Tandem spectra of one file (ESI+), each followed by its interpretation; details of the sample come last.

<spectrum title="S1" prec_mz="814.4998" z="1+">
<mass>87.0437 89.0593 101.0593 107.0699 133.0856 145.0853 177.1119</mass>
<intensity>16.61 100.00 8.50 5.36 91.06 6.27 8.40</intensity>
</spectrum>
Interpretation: C35H76NO19+; most likely C35H72O19 as [M+NH4]+. No structure assigned. RT 470 s.
Peak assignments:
87.0437 C4H7O2+
89.0593 C4H9O2+
101.0593 C5H9O2+
107.0699 C4H11O3+
133.0856 C6H13O3+
145.0853 C7H13O3+
177.1119 C8H17O4+
Candidates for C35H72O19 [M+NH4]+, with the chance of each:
OCCOCCOCCOCCOCCOCCOCCOCCOCCOCCOCCOCCOCCOCCOCCOCCOCC(O)CO (in silico) 0.08
OCCOCCOCCOCCOCC(COCCOCCOCCO)(COCCOCCOCCOCCO)COCCOCCOCCOCCO 0.05
other 0.87

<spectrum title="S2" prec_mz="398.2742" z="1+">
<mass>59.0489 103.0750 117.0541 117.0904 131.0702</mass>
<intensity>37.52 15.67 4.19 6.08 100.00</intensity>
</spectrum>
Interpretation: C18H40NO8+; most likely C18H36O8 as [M+NH4]+. No structure assigned. Likely class: Organooxygen compounds. RT 616 s.
Peak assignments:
59.0489 C3H7O+
103.0750 C5H11O2+
117.0541 C5H9O3+
117.0904 C6H13O2+
131.0702 C6H11O3+
Candidates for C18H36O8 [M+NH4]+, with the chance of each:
CC(O)COC(C)COC(C)COC(C)COC(C)COC(C)C(=O)O (in silico) 0.20
CC(O)COC(C)COC(C)COC(C)C(=O)OC(C)COC(C)CO 0.03
other 0.77

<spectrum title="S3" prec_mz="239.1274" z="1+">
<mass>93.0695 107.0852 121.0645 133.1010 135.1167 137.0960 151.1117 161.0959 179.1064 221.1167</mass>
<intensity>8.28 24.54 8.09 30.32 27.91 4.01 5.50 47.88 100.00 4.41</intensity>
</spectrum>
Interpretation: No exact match. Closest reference: Loliolide, CC1(C)CC(O)CC2(C)OC(=O)C=C12 ([M+H]+ 197.1172), shifted by +42.0106 (+C2H2O). So [M+H]+ of C13H18O4. Likely change: an acetyl group added. RT 659 s.
Peak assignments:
93.0695 C7H9+ (C6H10O4 lost)
107.0852 C8H11+ (C5H8O4 lost)
121.0645 C8H9O+ (C5H10O3 lost)
133.1010 C10H13+ (C3H6O4 lost)
135.1167 C10H15+ (C3H4O4 lost)
137.0960 C9H13O+ (C4H6O3 lost)
151.1117 C10H15O+ (C3H4O3 lost)
161.0959 C11H13O+ (C2H6O3 lost)
179.1064 C11H15O2+ (C2H4O2 lost)
221.1167 C13H17O3+ (H2O lost)

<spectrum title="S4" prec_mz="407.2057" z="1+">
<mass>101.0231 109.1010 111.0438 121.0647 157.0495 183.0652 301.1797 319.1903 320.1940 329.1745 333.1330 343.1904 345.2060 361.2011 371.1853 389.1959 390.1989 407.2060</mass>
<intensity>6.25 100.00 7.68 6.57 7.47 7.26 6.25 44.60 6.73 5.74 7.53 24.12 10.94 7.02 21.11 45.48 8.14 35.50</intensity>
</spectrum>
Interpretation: C22H31O7+; most likely C22H30O7 as [M+H]+. No structure assigned. RT 595 s.
Peak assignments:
101.0231 C4H5O3+
109.1010 C8H13+
111.0438 C6H7O2+
121.0647 C8H9O+
157.0495 C7H9O4+
183.0652 C9H11O4+
301.1797 C19H25O3+ (C3H6O4 lost)
319.1903 C19H27O4+ (C3H4O3 lost)
329.1745 C20H25O4+ (C2H6O3 lost)
333.1330 C18H21O6+ (C4H10O lost)
343.1904 C21H27O4+ (CH2O2 + H2O lost)
345.2060 C21H29O4+ (CH2O3 lost)
361.2011 C21H29O5+ (CH2O2 lost)
371.1853 C22H27O5+ (2 H2O lost)
389.1959 C22H29O6+ (H2O lost)
407.2060 C22H31O7+ precursor

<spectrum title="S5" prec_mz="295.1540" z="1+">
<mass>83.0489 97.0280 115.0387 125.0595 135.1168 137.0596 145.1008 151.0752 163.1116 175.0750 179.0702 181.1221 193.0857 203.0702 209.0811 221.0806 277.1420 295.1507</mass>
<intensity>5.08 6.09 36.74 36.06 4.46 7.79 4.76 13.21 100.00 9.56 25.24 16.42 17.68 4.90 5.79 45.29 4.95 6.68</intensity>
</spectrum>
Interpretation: C16H23O5+; most likely C16H22O5 as [M+H]+. No structure assigned. RT 329 s.
Peak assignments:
83.0489 C5H7O+
97.0280 C5H5O2+ (C11H18O3 lost)
115.0387 C5H7O3+ (C11H16O2 lost)
125.0595 C7H9O2+ (C9H14O3 lost)
135.1168 C10H15+ (C6H8O5 lost)
137.0596 C8H9O2+ (C8H14O3 lost)
145.1008 C11H13+ (C5H10O5 lost)
151.0752 C9H11O2+ (C7H12O3 lost)
163.1116 C11H15O+ (C5H8O4 lost)
175.0750 C11H11O2+ (C5H12O3 lost)
179.0702 C10H11O3+ (C6H12O2 lost)
181.1221 C11H17O2+ (C5H6O3 lost)
193.0857 C11H13O3+ (C5H10O2 lost)
209.0811 C11H13O4+ (C5H10O lost)
221.0806 C12H13O4+ (C4H10O lost)
277.1420 C16H21O4+ (H2O lost)
295.1507 C16H23O5+ precursor

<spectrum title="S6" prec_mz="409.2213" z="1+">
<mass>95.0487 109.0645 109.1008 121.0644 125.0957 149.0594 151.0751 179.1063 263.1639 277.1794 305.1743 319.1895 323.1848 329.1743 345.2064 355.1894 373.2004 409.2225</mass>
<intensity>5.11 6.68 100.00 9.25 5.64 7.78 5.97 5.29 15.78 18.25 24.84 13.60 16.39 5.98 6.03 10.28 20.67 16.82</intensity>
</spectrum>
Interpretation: Ion formula C22H33O7+; adduct and structure open. RT 512 s.
Peak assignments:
95.0487 C6H7O+
109.0645 C7H9O+
109.1008 C8H13+
121.0644 C8H9O+
125.0957 C8H13O+
149.0594 C9H9O2+
151.0751 C9H11O2+
179.1063 C11H15O2+
263.1639 C16H23O3+ (C6H10O4 lost)
277.1794 C17H25O3+ (C5H8O4 lost)
305.1743 C18H25O4+ (C4H8O3 lost)
319.1895 C19H27O4+ (C3H6O3 lost)
323.1848 C18H27O5+ (C4H6O2 lost)
329.1743 C20H25O4+ (C2H8O3 lost)
345.2064 C21H29O4+ (CH2O2 + H2O lost)
355.1894 C22H27O4+ (3 H2O lost)
373.2004 C22H29O5+ (2 H2O lost)
409.2225 C22H33O7+ precursor

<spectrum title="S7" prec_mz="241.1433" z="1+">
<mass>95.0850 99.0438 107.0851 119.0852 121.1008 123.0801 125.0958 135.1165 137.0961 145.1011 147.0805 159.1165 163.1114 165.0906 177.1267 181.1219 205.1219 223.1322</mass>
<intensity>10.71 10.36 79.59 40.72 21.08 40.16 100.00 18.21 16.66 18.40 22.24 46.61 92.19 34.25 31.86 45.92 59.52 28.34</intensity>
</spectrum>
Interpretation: C13H21O4+; most likely C13H20O4 as [M+H]+. No structure assigned. RT 480 s.
Peak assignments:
95.0850 C7H11+ (C6H10O4 lost)
99.0438 C5H7O2+ (C8H14O2 lost)
107.0851 C8H11+ (C5H10O4 lost)
119.0852 C9H11+ (C4H10O4 lost)
121.1008 C9H13+ (C4H8O4 lost)
123.0801 C8H11O+ (C5H10O3 lost)
125.0958 C8H13O+ (C5H8O3 lost)
135.1165 C10H15+ (C3H6O4 lost)
137.0961 C9H13O+ (C4H8O3 lost)
145.1011 C11H13+ (C2H8O4 lost)
147.0805 C10H11O+ (C3H10O3 lost)
159.1165 C12H15+ (CH6O4 lost)
163.1114 C11H15O+ (C2H6O3 lost)
165.0906 C10H13O2+ (C3H8O2 lost)
177.1267 C12H17O+ (CH2O2 + H2O lost)
181.1219 C11H17O2+ (C2H4O2 lost)
205.1219 C13H17O2+ (2 H2O lost)
223.1322 C13H19O3+ (H2O lost)

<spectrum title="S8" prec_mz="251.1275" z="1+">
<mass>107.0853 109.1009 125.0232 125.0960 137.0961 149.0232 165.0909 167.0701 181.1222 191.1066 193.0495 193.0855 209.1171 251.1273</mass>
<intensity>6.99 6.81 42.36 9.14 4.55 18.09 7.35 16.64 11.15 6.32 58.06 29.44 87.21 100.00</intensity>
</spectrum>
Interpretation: C14H19O4+; most likely C14H18O4 as [M+H]+. No structure assigned. RT 557 s.
Peak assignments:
107.0853 C8H11+ (C6H8O4 lost)
109.1009 C8H13+ (C6H6O4 lost)
125.0232 C6H5O3+ (C8H14O lost)
125.0960 C8H13O+ (C6H6O3 lost)
137.0961 C9H13O+ (C5H6O3 lost)
149.0232 C8H5O3+ (C6H14O lost)
165.0909 C10H13O2+ (C4H6O2 lost)
167.0701 C9H11O3+ (C5H8O lost)
181.1222 C11H17O2+ (C3H2O2 lost)
191.1066 C12H15O2+ (C2H4O2 lost)
193.0495 C10H9O4+ (C4H10 lost)
193.0855 C11H13O3+ (C3H6O lost)
209.1171 C12H17O3+ (C2H2O lost)
251.1273 C14H19O4+ precursor

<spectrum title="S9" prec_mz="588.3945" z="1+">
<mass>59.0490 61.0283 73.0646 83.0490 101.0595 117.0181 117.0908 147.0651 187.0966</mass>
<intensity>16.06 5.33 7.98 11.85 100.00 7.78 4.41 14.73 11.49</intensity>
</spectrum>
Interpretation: C27H58NO12+; most likely C27H54O12 as [M+NH4]+. No structure assigned. RT 749 s.
Peak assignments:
59.0490 C3H7O+
61.0283 C2H5O2+
73.0646 C4H9O+
83.0490 C5H7O+
101.0595 C5H9O2+
117.0181 C4H5O4+
117.0908 C6H13O2+
147.0651 C6H11O4+
187.0966 C9H15O4+

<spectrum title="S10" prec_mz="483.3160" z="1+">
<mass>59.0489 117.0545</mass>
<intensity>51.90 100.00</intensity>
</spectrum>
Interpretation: Tentative composition C23H47O10+. RT 722 s.
Peak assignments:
59.0489 C3H7O+
117.0545 C5H9O3+
Candidates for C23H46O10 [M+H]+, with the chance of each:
CC(CO)OCC(C)OCC(C)OCC(C)OCC(C)OCC(C)OCC(C)OCC(=O)O (in silico) 0.09
CC(O)COC(C)COC(C)COC(C)COC(C)COC(C)COC(C)COCC(=O)O (in silico) 0.03
other 0.88

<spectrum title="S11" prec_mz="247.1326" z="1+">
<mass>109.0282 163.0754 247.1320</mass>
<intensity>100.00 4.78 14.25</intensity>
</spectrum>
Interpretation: Ion formula C15H19O3+; adduct and structure open. RT 598 s.
Peak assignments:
109.0282 C6H5O2+ (C9H14O lost)
163.0754 C10H11O2+ (C5H8O lost)
247.1320 C15H19O3+ precursor

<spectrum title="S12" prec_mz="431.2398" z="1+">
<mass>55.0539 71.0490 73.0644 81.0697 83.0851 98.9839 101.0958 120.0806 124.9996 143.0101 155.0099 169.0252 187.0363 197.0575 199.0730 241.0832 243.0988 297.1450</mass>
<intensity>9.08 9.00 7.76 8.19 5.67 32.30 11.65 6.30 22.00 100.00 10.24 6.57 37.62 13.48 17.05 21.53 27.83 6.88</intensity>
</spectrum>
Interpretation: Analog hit: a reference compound | CCCCOCCOP(=O)(OCCOCCCC)OCCOCCC(C)O | [M+H]+ | delta +15.9949 | +O. So [M+H]+ of C18H39O9P. The scaffold is a hypothesis. RT 632 s.
Peak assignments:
55.0539 C4H7+
71.0490 C4H7O+
73.0644 C4H9O+
81.0697 C6H9+
83.0851 C6H11+
98.9839 H4O4P+
101.0958 C6H13O+
124.9996 C2H6O4P+
143.0101 C2H8O5P+
155.0099 C3H8O5P+
169.0252 C4H10O5P+
187.0363 C4H12O6P+
197.0575 C6H14O5P+
199.0730 C6H16O5P+
241.0832 C8H18O6P+ (C10H22O3 lost)
243.0988 C8H20O6P+ (C10H20O3 lost)
297.1450 C12H26O6P+ (C6H14O3 lost)

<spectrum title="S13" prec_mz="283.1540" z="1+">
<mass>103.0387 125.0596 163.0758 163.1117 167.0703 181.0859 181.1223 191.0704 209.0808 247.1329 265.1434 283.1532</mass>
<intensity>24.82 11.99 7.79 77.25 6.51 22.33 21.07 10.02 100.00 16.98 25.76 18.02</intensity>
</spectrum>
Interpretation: C15H23O5+; most likely C15H22O5 as [M+H]+. No structure assigned. RT 442 s.
Peak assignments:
103.0387 C4H7O3+ (C11H16O2 lost)
125.0596 C7H9O2+ (C8H14O3 lost)
163.0758 C10H11O2+ (C5H12O3 lost)
163.1117 C11H15O+ (C4H8O4 lost)
167.0703 C9H11O3+ (C6H12O2 lost)
181.0859 C10H13O3+ (C5H10O2 lost)
181.1223 C11H17O2+ (C4H6O3 lost)
209.0808 C11H13O4+ (C4H10O lost)
247.1329 C15H19O3+ (2 H2O lost)
265.1434 C15H21O4+ (H2O lost)
283.1532 C15H23O5+ precursor
Candidates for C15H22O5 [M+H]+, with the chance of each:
artemisinin, CC1CCC2C(C)C(=O)OC3OC4(C)CCC1C32OO4 0.25
CC1CCC2C(C)C(=O)OC23C2OOC(C)(CCC13)O2 0.09
CC1CCC23OOC(C)(O2)C2OC3(C1)C(C)C(=O)C2C 0.06
Pleurospiroketal E, CC1=C2CCC(C)(O)C(O)C2OC12OC(C)(C)CC2=O 0.06
other 0.54

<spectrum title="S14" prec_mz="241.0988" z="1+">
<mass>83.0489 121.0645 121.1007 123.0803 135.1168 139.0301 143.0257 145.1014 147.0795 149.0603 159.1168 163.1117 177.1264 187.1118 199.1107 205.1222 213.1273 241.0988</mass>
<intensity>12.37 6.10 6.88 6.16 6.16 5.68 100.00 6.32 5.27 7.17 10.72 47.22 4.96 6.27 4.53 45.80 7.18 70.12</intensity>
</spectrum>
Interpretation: C13H18ClO2+; most likely C13H17ClO2 as [M+H]+. No structure assigned. RT 678 s.
Peak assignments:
83.0489 C5H7O+ (C8H11ClO lost)
121.0645 C8H9O+ (C5H9ClO lost)
121.1007 C9H13+ (C4H5ClO2 lost)
123.0803 C8H11O+ (C5H7ClO lost)
135.1168 C10H15+ (C3H3ClO2 lost)
139.0301 C8H8Cl+ (C5H10O2 lost)
143.0257 C7H8ClO+ (C6H10O lost)
145.1014 C11H13+ (C2H5ClO2 lost)
147.0795 C10H11O+ (C3H7ClO lost)
149.0603 C9H9O2+ (C4H9Cl lost)
159.1168 C12H15+ (CH3ClO2 lost)
163.1117 C11H15O+ (C2H3ClO lost)
177.1264 C12H17O+ (CHClO lost)
187.1118 C13H15O+ (H3ClO lost)
205.1222 C13H17O2+ (HCl lost)
241.0988 C13H18ClO2+ precursor

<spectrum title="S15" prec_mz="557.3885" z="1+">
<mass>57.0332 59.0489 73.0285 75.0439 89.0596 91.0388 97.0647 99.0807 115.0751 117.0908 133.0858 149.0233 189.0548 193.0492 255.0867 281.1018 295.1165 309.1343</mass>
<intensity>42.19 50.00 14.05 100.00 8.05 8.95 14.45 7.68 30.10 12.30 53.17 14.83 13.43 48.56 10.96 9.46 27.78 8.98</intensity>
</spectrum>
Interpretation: C27H57O11+; most likely C27H56O11 as [M+H]+. No structure assigned. RT 726 s.
Peak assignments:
57.0332 C3H5O+
59.0489 C3H7O+
73.0285 C3H5O2+
75.0439 C3H7O2+
89.0596 C4H9O2+
91.0388 C3H7O3+
97.0647 C6H9O+
99.0807 C6H11O+
115.0751 C6H11O2+
117.0908 C6H13O2+
133.0858 C6H13O3+
149.0233 C8H5O3+
189.0548 C11H9O3+
193.0492 C10H9O4+
255.0867 C12H15O6+

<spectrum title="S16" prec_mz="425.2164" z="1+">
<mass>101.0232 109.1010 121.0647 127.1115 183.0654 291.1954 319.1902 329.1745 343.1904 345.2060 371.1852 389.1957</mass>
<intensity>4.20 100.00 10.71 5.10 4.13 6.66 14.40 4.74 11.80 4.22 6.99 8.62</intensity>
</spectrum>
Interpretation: Ion formula C22H33O8+; adduct and structure open. RT 485 s.
Peak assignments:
101.0232 C4H5O3+
109.1010 C8H13+
121.0647 C8H9O+
127.1115 C8H15O+
183.0654 C9H11O4+
291.1954 C18H27O3+ (C4H6O5 lost)
319.1902 C19H27O4+ (C3H6O4 lost)
329.1745 C20H25O4+ (C2H8O4 lost)
343.1904 C21H27O4+ (CH6O4 lost)
345.2060 C21H29O4+ (CH4O4 lost)
371.1852 C22H27O5+ (3 H2O lost)
389.1957 C22H29O6+ (2 H2O lost)

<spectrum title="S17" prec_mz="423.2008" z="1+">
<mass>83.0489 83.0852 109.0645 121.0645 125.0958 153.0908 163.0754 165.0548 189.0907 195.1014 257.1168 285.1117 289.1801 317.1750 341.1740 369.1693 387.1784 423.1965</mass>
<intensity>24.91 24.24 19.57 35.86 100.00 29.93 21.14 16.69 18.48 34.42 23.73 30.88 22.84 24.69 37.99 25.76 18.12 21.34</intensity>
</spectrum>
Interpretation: C22H31O8+; most likely C22H30O8 as [M+H]+. No structure assigned. RT 506 s.
Peak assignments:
83.0489 C5H7O+
83.0852 C6H11+
109.0645 C7H9O+
121.0645 C8H9O+
125.0958 C8H13O+
153.0908 C9H13O2+
163.0754 C10H11O2+
165.0548 C9H9O3+
189.0907 C12H13O2+
195.1014 C11H15O3+
257.1168 C16H17O3+ (C6H14O5 lost)
289.1801 C18H25O3+ (C4H6O5 lost)
317.1750 C19H25O4+ (C3H6O4 lost)
341.1740 C21H25O4+ (CH6O4 lost)
369.1693 C22H25O5+ (3 H2O lost)
387.1784 C22H27O6+ (2 H2O lost)
423.1965 C22H31O8+ precursor

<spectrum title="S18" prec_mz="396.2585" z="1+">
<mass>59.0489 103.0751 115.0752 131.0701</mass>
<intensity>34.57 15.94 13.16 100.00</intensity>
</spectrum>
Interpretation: C18H38NO8+; most likely C18H34O8 as [M+NH4]+. No structure assigned. RT 630 s.
Peak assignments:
59.0489 C3H7O+
103.0751 C5H11O2+
115.0752 C6H11O2+
131.0701 C6H11O3+

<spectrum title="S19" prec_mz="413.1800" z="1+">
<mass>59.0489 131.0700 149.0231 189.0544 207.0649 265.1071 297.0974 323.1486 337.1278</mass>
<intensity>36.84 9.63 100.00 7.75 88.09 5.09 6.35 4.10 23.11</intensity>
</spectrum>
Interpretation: C20H29O9+; most likely C20H28O9 as [M+H]+. No structure assigned. RT 756 s.
Peak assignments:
59.0489 C3H7O+
131.0700 C6H11O3+
149.0231 C8H5O3+
189.0544 C11H9O3+
207.0649 C11H11O4+
265.1071 C14H17O5+ (C6H12O4 lost)
323.1486 C17H23O6+ (C3H6O3 lost)
337.1278 C17H21O7+ (C3H8O2 lost)

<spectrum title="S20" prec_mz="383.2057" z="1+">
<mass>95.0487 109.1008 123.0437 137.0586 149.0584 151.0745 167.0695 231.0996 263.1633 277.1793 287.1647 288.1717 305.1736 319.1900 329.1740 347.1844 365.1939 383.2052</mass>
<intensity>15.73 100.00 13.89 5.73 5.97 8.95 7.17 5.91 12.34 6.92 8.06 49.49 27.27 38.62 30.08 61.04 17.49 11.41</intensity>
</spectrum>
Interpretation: C20H31O7+; most likely C20H30O7 as [M+H]+. No structure assigned. RT 461 s.
Peak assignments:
95.0487 C6H7O+
109.1008 C8H13+
123.0437 C7H7O2+
137.0586 C8H9O2+
151.0745 C9H11O2+
167.0695 C9H11O3+
263.1633 C16H23O3+ (C4H8O4 lost)
277.1793 C17H25O3+ (C3H6O4 lost)
288.1717 C18H24O3+•
305.1736 C18H25O4+ (C2H6O3 lost)
319.1900 C19H27O4+ (CH2O2 + H2O lost)
329.1740 C20H25O4+ (3 H2O lost)
347.1844 C20H27O5+ (2 H2O lost)
383.2052 C20H31O7+ precursor

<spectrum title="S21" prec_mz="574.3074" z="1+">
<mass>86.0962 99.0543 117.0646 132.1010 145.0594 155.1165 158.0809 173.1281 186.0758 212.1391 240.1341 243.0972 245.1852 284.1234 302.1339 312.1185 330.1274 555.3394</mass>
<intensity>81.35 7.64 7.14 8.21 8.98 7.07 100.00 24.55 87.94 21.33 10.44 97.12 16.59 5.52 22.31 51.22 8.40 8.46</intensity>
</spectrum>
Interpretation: C25H44N5O10+; most likely C25H43N5O10 as [M+H]+. No structure assigned. RT 591 s.
Peak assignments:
86.0962 C5H12N+
99.0543 C4H7N2O+
132.1010 C6H14NO2+
158.0809 C7H12NO3+
173.1281 C8H17N2O2+
186.0758 C8H12NO4+
212.1391 C10H18N3O2+
240.1341 C11H18N3O3+
243.0972 C10H15N2O5+
245.1852 C12H25N2O3+
284.1234 C12H18N3O5+
302.1339 C12H20N3O6+
312.1185 C13H18N3O6+

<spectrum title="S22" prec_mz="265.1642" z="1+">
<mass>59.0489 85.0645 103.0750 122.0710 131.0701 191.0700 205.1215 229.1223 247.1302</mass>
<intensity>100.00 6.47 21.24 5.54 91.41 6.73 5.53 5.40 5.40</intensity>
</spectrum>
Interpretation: C12H25O6+; most likely C12H24O6 as [M+H]+. No structure assigned. RT 407 s.
Peak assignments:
59.0489 C3H7O+
85.0645 C5H9O+ (C7H16O5 lost)
103.0750 C5H11O2+ (C7H14O4 lost)
131.0701 C6H11O3+ (C6H14O3 lost)

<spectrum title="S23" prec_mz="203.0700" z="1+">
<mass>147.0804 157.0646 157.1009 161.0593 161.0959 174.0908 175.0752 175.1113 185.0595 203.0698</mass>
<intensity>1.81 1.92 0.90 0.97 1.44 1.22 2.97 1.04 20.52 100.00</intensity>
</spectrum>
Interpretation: C12H11O3+; most likely C12H10O3 as [M+H]+. No structure assigned. RT 618 s.
Peak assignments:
147.0804 C10H11O+ (C2O2 lost)
157.0646 C11H9O+ (CH2O2 lost)
161.0593 C10H9O2+ (C2H2O lost)
175.0752 C11H11O2+ (CO lost)
185.0595 C12H9O2+ (H2O lost)
203.0698 C12H11O3+ precursor

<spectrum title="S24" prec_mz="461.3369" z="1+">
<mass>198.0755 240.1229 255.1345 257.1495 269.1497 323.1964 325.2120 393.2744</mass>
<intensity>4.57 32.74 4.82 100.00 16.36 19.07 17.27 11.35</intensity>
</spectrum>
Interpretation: Formula C27H44N2O4 ([M+H]+), rings plus double bonds: 7. No structure assigned. RT 633 s.
Peak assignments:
198.0755 C9H12NO4+
240.1229 C12H18NO4+
257.1495 C12H21N2O4+
269.1497 C13H21N2O4+ (C14H24 lost)
323.1964 C17H27N2O4+ (C10H18 lost)
325.2120 C17H29N2O4+ (C10H16 lost)
393.2744 C22H37N2O4+ (C5H8 lost)

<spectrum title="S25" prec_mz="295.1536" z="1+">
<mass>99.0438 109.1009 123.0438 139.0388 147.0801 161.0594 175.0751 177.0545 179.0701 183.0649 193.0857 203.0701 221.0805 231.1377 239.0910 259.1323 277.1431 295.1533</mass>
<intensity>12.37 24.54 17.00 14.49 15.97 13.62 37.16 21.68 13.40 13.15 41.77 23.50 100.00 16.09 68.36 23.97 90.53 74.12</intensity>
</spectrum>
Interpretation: C16H23O5+; most likely C16H22O5 as [M+H]+. No structure assigned. RT 561 s.
Peak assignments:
99.0438 C5H7O2+ (C11H16O3 lost)
109.1009 C8H13+ (C8H10O5 lost)
123.0438 C7H7O2+ (C9H16O3 lost)
139.0388 C7H7O3+ (C9H16O2 lost)
147.0801 C10H11O+ (C6H12O4 lost)
161.0594 C10H9O2+ (C6H14O3 lost)
175.0751 C11H11O2+ (C5H12O3 lost)
177.0545 C10H9O3+ (C6H14O2 lost)
179.0701 C10H11O3+ (C6H12O2 lost)
183.0649 C9H11O4+ (C7H12O lost)
193.0857 C11H13O3+ (C5H10O2 lost)
221.0805 C12H13O4+ (C4H10O lost)
231.1377 C15H19O2+ (CH2O2 + H2O lost)
239.0910 C12H15O5+ (C4H8 lost)
259.1323 C16H19O3+ (2 H2O lost)
277.1431 C16H21O4+ (H2O lost)
295.1533 C16H23O5+ precursor

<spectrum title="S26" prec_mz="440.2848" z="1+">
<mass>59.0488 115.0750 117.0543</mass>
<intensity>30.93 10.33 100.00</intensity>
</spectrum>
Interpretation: C20H42NO9+; most likely C20H38O9 as [M+NH4]+. No structure assigned. RT 657 s.
Peak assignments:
59.0488 C3H7O+
115.0750 C6H11O2+
117.0543 C5H9O3+

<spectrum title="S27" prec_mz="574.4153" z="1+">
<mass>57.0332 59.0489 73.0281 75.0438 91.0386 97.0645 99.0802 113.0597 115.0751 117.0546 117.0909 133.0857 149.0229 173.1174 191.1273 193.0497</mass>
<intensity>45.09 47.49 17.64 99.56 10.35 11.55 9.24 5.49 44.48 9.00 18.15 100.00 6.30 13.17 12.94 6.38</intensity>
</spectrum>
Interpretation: C27H60NO11+; most likely C27H56O11 as [M+NH4]+. No structure assigned. RT 725 s.
Peak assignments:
57.0332 C3H5O+
59.0489 C3H7O+
73.0281 C3H5O2+
75.0438 C3H7O2+
91.0386 C3H7O3+
97.0645 C6H9O+
99.0802 C6H11O+
113.0597 C6H9O2+
115.0751 C6H11O2+
117.0546 C5H9O3+
117.0909 C6H13O2+
133.0857 C6H13O3+
149.0229 C8H5O3+
173.1174 C9H17O3+
191.1273 C9H19O4+
193.0497 C10H9O4+

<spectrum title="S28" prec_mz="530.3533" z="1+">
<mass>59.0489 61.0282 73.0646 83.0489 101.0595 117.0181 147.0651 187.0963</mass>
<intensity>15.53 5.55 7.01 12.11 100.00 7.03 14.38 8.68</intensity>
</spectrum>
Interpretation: C24H52NO11+; most likely C24H48O11 as [M+NH4]+. No structure assigned. RT 675 s.
Peak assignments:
59.0489 C3H7O+
61.0282 C2H5O2+
73.0646 C4H9O+
83.0489 C5H7O+
101.0595 C5H9O2+
117.0181 C4H5O4+
147.0651 C6H11O4+
187.0963 C9H15O4+

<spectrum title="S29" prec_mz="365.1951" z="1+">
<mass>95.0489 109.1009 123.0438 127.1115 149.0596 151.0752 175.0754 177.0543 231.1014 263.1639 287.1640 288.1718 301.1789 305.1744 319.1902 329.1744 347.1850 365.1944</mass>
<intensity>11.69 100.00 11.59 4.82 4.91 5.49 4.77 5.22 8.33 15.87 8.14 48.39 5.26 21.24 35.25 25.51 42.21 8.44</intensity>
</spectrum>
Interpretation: Ion formula C20H29O6+; adduct and structure open. RT 461 s.
Peak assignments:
95.0489 C6H7O+
109.1009 C8H13+
123.0438 C7H7O2+
127.1115 C8H15O+
149.0596 C9H9O2+
151.0752 C9H11O2+
175.0754 C11H11O2+ (C9H18O4 lost)
177.0543 C10H9O3+ (C10H20O3 lost)
231.1014 C14H15O3+ (C6H14O3 lost)
263.1639 C16H23O3+ (C4H6O3 lost)
287.1640 C18H23O3+ (C2H6O3 lost)
288.1718 C18H24O3+•
301.1789 C19H25O3+ (CH2O2 + H2O lost)
305.1744 C18H25O4+ (C2H4O2 lost)
319.1902 C19H27O4+ (CH2O2 lost)
329.1744 C20H25O4+ (2 H2O lost)
347.1850 C20H27O5+ (H2O lost)
365.1944 C20H29O6+ precursor

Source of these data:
Source given for the study: environmental samples
Mass spectrometer: Q Exactive
Preparation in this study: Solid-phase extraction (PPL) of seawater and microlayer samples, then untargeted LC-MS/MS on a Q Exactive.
Extract: solid-phase extraction (PPL)
Material: filter
Setting: seaspray mesocosm
Data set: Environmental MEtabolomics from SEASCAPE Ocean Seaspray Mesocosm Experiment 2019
